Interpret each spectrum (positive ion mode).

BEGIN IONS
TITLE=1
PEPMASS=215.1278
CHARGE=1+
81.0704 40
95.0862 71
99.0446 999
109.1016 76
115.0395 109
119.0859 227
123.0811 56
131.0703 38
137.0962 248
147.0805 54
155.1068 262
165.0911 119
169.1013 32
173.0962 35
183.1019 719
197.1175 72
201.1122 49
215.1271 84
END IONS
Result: Ion formula C11H19O4+; adduct and structure open. Class: Keto acids and derivatives. (p = 1.00). Retention 6.8 min.
Assigned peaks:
215.1271 = C11H19O4+ (precursor)
201.1122 = C10H17O4+
197.1175 = C11H17O3+
183.1019 = C10H15O3+
165.0911 = C10H13O2+
155.1068 = C9H15O2+
147.0805 = C10H11O+
137.0962 = C9H13O+
123.0811 = C8H11O+
119.0859 = C9H11+
115.0395 = C5H7O3+
109.1016 = C8H13+
99.0446 = C5H7O2+
95.0862 = C7H11+
81.0704 = C6H9+

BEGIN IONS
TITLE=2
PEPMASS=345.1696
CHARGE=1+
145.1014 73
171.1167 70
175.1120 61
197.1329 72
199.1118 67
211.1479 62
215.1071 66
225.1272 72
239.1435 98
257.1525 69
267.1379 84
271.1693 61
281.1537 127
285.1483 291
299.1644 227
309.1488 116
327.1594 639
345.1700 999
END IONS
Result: Ion formula C20H25O5+; adduct and structure open. (p = 1.00). Retention 6.8 min.
Assigned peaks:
345.1700 = C20H25O5+ (precursor)
327.1594 = C20H23O4+
309.1488 = C20H21O3+
299.1644 = C19H23O3+
281.1537 = C19H21O2+
239.1435 = C17H19O+
215.1071 = C14H15O2+
199.1118 = C14H15O+
197.1329 = C15H17+
175.1120 = C12H15O+
171.1167 = C13H15+
145.1014 = C11H13+

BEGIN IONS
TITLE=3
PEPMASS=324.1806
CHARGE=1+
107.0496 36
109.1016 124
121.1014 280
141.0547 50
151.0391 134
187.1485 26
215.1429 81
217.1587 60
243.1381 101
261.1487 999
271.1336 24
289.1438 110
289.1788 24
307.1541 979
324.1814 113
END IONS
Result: Likely formula C17H22O5 ([M+NH4]+, ion C17H26NO5+). (p = 0.99). Retention 6.8 min.
Assigned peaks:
324.1814 = C17H26NO5+ (precursor)
307.1541 = C17H23O5+
289.1438 = C17H21O4+
261.1487 = C16H21O3+
243.1381 = C16H19O2+
217.1587 = C15H21O+
215.1429 = C15H19O+
151.0391 = C8H7O3+
141.0547 = C7H9O3+
121.1014 = C9H13+
109.1016 = C8H13+

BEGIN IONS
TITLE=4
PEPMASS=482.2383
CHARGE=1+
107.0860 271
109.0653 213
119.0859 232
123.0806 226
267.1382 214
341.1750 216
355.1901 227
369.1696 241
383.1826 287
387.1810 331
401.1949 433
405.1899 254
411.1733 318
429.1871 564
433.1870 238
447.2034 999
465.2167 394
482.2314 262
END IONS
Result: Likely formula C24H32O9 ([M+NH4]+, ion C24H36NO9+). (p = 0.93). Retention 6.9 min.
Assigned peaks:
447.2034 = C24H31O8+
433.1870 = C23H29O8+
387.1810 = C22H27O6+
341.1750 = C21H25O4+
123.0806 = C8H11O+
119.0859 = C9H11+
109.0653 = C7H9O+
107.0860 = C8H11+

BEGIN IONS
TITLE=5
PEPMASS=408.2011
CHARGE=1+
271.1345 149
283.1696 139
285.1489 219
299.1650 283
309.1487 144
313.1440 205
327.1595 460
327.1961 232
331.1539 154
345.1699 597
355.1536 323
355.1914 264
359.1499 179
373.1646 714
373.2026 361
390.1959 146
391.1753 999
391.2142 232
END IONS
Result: Likely formula C21H26O7 ([M+NH4]+, ion C21H30NO7+). (p = 0.96). Retention 7.1 min.
Assigned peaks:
391.1753 = C21H27O7+
373.1646 = C21H25O6+
359.1499 = C20H23O6+
345.1699 = C20H25O5+
327.1595 = C20H23O4+
313.1440 = C19H21O4+
309.1487 = C20H21O3+
299.1650 = C19H23O3+
285.1489 = C18H21O3+
283.1696 = C19H23O2+
271.1345 = C17H19O3+

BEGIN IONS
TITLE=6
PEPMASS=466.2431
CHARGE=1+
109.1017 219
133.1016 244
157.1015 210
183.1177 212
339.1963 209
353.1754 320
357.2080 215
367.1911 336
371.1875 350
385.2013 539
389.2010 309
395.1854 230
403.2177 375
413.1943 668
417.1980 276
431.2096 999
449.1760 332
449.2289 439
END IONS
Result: Likely formula C24H32O8 ([M+NH4]+, ion C24H36NO8+). (p = 0.94). Retention 7.5 min.
Assigned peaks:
431.2096 = C24H31O7+
395.1854 = C24H27O5+
385.2013 = C23H29O5+
371.1875 = C22H27O5+
367.1911 = C23H27O4+
357.2080 = C22H29O4+
353.1754 = C22H25O4+
339.1963 = C22H27O3+
183.1177 = C14H15+
157.1015 = C12H13+
133.1016 = C10H13+
109.1017 = C8H13+

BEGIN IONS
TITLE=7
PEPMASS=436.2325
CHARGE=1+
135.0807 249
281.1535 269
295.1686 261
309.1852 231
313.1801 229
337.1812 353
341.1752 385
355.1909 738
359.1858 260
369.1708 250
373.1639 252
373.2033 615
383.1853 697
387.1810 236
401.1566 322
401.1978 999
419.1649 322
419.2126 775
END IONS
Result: Likely formula C23H30O7 ([M+NH4]+, ion C23H34NO7+). (p = 0.93). Retention 7.7 min.
Assigned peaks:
401.1978 = C23H29O6+
387.1810 = C22H27O6+
373.2033 = C22H29O5+
369.1708 = C22H25O5+
359.1858 = C21H27O5+
355.1909 = C22H27O4+
341.1752 = C21H25O4+
337.1812 = C22H25O3+
313.1801 = C20H25O3+
309.1852 = C21H25O2+
135.0807 = C9H11O+

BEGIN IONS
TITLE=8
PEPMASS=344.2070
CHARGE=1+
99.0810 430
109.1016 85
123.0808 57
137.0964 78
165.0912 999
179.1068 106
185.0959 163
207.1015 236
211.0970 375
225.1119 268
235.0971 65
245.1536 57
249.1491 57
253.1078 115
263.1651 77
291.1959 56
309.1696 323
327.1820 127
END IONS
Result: Likely formula C17H26O6 ([M+NH4]+, ion C17H30NO6+). (p = 0.95). Retention 7.8 min.
Assigned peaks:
327.1820 = C17H27O6+
263.1651 = C16H23O3+
249.1491 = C15H21O3+
245.1536 = C16H21O2+
211.0970 = C11H15O4+
185.0959 = C13H13O+
179.1068 = C11H15O2+
165.0912 = C10H13O2+
137.0964 = C9H13O+
123.0808 = C8H11O+
109.1016 = C8H13+
99.0810 = C6H11O+

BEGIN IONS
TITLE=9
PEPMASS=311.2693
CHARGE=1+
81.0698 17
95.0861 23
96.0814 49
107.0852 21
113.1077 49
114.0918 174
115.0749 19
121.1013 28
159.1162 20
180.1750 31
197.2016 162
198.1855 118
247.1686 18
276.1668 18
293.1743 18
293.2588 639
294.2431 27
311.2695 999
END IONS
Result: Ion formula C18H35N2O2+; adduct and structure open. (p = 0.97). Retention 7.8 min.
Assigned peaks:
311.2695 = C18H35N2O2+ (precursor)
294.2431 = C18H32NO2+
293.2588 = C18H33N2O+
198.1855 = C12H24NO+
197.2016 = C12H25N2+
180.1750 = C12H22N+
121.1013 = C9H13+
114.0918 = C6H12NO+
113.1077 = C6H13N2+
96.0814 = C6H10N+
Ranked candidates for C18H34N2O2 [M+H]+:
43% 1,8-diazacycloicosane-2,9-dione, O=C1CCCCCCCCCCCNC(=O)CCCCCN1
57% none of these

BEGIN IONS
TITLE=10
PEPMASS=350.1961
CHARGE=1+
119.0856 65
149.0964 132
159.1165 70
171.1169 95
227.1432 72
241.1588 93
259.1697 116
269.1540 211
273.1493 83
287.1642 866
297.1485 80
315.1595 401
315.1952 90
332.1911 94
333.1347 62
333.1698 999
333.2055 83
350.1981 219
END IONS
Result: Ion formula C19H28NO5+; adduct and structure open. (p = 1.00). Retention 7.9 min.
Assigned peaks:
350.1981 = C19H28NO5+ (precursor)
333.1698 = C19H25O5+
315.1595 = C19H23O4+
273.1493 = C17H21O3+
269.1540 = C18H21O2+
259.1697 = C17H23O2+
241.1588 = C17H21O+
227.1432 = C16H19O+
171.1169 = C13H15+
159.1165 = C12H15+
149.0964 = C10H13O+
119.0856 = C9H11+

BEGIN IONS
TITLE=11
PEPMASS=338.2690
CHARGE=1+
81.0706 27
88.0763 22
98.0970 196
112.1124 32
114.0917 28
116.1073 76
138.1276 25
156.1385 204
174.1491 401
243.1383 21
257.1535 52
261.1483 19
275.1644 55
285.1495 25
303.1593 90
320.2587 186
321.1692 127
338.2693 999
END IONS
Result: Likely formula C20H35NO3 ([M+H]+, ion C20H36NO3+). (p = 0.85). Retention 7.9 min.
Assigned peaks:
338.2693 = C20H36NO3+ (precursor)
320.2587 = C20H34NO2+
174.1491 = C9H20NO2+
156.1385 = C9H18NO+
138.1276 = C9H16N+
116.1073 = C6H14NO+
114.0917 = C6H12NO+
112.1124 = C7H14N+
98.0970 = C6H12N+
88.0763 = C4H10NO+
81.0706 = C6H9+

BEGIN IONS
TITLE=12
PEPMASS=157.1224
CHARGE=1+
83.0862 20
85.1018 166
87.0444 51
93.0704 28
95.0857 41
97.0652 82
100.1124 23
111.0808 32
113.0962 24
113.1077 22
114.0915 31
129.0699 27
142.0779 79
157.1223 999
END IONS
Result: Ion formula C9H17O2+; adduct and structure open. (p = 0.99). Retention 8.0 min.
Assigned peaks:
157.1223 = C9H17O2+ (precursor)
113.0962 = C7H13O+
111.0808 = C7H11O+
97.0652 = C6H9O+
95.0857 = C7H11+
93.0704 = C7H9+
87.0444 = C4H7O2+
85.1018 = C6H13+
83.0862 = C6H11+
Ranked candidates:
5% ethenyl heptanoate, C=COC(=O)CCCCCC as [M+H]+
5% 2-hydroxyethyl heptanoate, CCCCCCC(=O)OCCO as [M+H-H2O]+
90% none of these

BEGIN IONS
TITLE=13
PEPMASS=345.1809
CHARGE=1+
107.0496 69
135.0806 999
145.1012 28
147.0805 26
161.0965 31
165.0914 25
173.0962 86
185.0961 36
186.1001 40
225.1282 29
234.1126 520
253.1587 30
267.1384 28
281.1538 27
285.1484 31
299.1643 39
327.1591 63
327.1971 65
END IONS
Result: Ion formula C19H25N2O4+; adduct and structure open. (p = 0.97). Retention 8.1 min.
Assigned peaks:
234.1126 = C13H16NO3+
173.0962 = C12H13O+
135.0806 = C9H11O+
107.0496 = C7H7O+

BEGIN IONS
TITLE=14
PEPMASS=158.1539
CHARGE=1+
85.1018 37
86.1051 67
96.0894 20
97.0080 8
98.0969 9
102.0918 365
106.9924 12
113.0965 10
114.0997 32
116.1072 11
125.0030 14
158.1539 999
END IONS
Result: Likely formula C9H19NO ([M+H]+, ion C9H20NO+). (p = 0.93). Retention 8.2 min.
Assigned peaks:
158.1539 = C9H20NO+ (precursor)
102.0918 = C5H12NO+
85.1018 = C6H13+

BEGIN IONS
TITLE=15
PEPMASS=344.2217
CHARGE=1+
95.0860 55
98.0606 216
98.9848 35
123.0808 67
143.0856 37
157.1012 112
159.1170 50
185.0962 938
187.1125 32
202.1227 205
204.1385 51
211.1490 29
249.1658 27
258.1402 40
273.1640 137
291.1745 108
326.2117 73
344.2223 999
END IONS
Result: Ion formula C21H30NO3+; adduct and structure open. (p = 1.00). Retention 8.2 min.
Assigned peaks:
344.2223 = C21H30NO3+ (precursor)
326.2117 = C21H28NO2+
291.1745 = C21H23O+
273.1640 = C21H21+
204.1385 = C13H18NO+
202.1227 = C13H16NO+
185.0962 = C13H13O+
159.1170 = C12H15+
157.1012 = C12H13+
123.0808 = C8H11O+
98.0606 = C5H8NO+
95.0860 = C7H11+

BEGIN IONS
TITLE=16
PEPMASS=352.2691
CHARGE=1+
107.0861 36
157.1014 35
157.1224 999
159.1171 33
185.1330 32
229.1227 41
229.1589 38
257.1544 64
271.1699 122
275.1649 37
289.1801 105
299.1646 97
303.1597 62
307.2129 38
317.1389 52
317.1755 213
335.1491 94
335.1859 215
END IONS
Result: Likely formula C17H34O6 ([M+NH4]+, ion C17H38NO6+). Class: Fatty Acyls. (p = 0.93). Retention 8.2 min.
Assigned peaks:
157.1224 = C9H17O2+
Ranked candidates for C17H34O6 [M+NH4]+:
22% 2-[2-[2-(2-ethoxyethoxy)ethoxy]ethoxy]ethyl heptanoate, CCCCCCC(=O)OCCOCCOCCOCCOCC
78% none of these

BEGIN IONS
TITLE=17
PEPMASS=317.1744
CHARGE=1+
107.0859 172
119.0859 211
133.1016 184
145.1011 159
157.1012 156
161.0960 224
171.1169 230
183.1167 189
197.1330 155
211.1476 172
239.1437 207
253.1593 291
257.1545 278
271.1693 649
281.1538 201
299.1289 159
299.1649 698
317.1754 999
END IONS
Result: Level 3: related to the [M+H]+ ion of Psilostachyin B, C=C1C(=O)OC2C1CCC(C)=C1CCC(=O)OC12C, with +C4H6 (+54.0470 Da). Ion C19H25O4+, neutral C19H24O4. The scaffold is a hypothesis. Retention 8.2 min.
Assigned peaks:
317.1754 = C19H25O4+ (precursor)
299.1649 = C19H23O3+
281.1538 = C19H21O2+
271.1693 = C18H23O2+
257.1545 = C17H21O2+
253.1593 = C18H21O+
239.1437 = C17H19O+
197.1330 = C15H17+
183.1167 = C14H15+
171.1169 = C13H15+
161.0960 = C11H13O+
157.1012 = C12H13+
145.1011 = C11H13+
133.1016 = C10H13+
119.0859 = C9H11+
107.0859 = C8H11+

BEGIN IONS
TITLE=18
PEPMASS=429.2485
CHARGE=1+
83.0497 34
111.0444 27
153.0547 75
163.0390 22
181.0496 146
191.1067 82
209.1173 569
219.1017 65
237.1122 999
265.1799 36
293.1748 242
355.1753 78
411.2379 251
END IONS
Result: Ion formula C22H37O8+; adduct and structure open. (p = 0.98). Retention 8.2 min.
Assigned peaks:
411.2379 = C22H35O7+
355.1753 = C18H27O7+
293.1748 = C17H25O4+
237.1122 = C13H17O4+
219.1017 = C13H15O3+
209.1173 = C12H17O3+
191.1067 = C12H15O2+
181.0496 = C9H9O4+
153.0547 = C8H9O3+

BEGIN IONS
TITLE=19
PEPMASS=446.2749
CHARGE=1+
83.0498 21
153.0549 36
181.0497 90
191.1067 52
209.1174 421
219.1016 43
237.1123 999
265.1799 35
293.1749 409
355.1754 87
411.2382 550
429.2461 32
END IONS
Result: Likely formula C22H36O8 ([M+NH4]+, ion C22H40NO8+). (p = 0.81). Retention 8.2 min.
Assigned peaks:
411.2382 = C22H35O7+
237.1123 = C13H17O4+
219.1016 = C13H15O3+
209.1174 = C12H17O3+
191.1067 = C12H15O2+
181.0497 = C9H9O4+

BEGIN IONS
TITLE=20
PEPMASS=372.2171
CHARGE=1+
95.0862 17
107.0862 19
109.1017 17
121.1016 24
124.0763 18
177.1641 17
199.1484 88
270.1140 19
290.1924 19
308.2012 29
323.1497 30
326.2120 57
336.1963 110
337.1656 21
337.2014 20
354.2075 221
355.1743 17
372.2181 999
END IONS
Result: Ion formula C22H30NO4+; adduct and structure open. (p = 1.00). Retention 8.2 min.
Assigned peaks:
372.2181 = C22H30NO4+ (precursor)
354.2075 = C22H28NO3+
336.1963 = C22H26NO2+
326.2120 = C21H28NO2+
308.2012 = C21H26NO+
290.1924 = C21H24N+
270.1140 = C16H16NO3+
199.1484 = C15H19+
177.1641 = C13H21+
124.0763 = C7H10NO+
121.1016 = C9H13+
109.1017 = C8H13+
107.0862 = C8H11+
95.0862 = C7H11+

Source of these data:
Source given for the study: environmental samples
MS platform: Q Exactive
Run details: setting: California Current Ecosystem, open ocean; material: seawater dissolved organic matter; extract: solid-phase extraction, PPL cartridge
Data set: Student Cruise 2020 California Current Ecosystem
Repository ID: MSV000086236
